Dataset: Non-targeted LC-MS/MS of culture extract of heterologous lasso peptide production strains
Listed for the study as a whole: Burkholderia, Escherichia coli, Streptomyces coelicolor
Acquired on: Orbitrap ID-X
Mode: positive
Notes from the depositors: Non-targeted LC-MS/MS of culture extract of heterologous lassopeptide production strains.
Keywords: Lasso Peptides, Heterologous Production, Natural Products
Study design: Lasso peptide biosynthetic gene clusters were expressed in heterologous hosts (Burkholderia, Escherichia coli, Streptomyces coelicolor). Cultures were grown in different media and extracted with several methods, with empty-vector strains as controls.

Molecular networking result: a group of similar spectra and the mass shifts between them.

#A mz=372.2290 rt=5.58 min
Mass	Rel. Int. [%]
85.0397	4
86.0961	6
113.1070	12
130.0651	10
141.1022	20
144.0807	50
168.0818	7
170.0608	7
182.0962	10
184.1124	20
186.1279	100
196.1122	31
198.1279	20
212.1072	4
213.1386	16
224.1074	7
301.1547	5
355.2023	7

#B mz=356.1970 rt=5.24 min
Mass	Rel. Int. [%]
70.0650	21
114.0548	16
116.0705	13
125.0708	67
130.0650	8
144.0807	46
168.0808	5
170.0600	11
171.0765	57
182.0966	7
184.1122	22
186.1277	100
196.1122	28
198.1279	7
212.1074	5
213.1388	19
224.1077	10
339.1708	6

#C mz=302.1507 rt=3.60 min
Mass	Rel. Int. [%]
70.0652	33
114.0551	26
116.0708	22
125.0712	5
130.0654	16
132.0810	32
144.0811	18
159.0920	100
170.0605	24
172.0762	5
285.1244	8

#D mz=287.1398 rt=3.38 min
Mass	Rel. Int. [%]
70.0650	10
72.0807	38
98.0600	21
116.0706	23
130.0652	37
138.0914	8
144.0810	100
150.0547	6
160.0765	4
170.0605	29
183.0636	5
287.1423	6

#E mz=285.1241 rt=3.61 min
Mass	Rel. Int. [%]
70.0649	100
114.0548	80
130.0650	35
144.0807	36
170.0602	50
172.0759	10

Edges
B vs C: delta m/z 54.0463, +C4H6
C vs E: delta m/z 17.0266, +H3N
A vs B: delta m/z 16.0320, +CH4
D vs E: delta m/z 2.0157, +H2

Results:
C: Level 3: C16H19N3O3 | [M+H]+ | trp-pro or isomer | NC(Cc1c[nH]c2ccccc12)C(=O)N1CCCC1C(=O)O
B: Ion formula probably C20H26N3O3+.
E: The ion is C16H17N2O3+. Class: Carboxylic acids and derivatives. Confidence 0.99.
A: Assigned ions: 196.1122 C14H14N+, 186.1279 C13H16N+, 144.0807 C10H10N+. C21H30N3O3+; most likely C21H29N3O3 as [M+H]+. No structure assigned. Class: Carboxylic acids and derivatives. Confidence 1.00.
D: The ion is C16H19N2O3+.
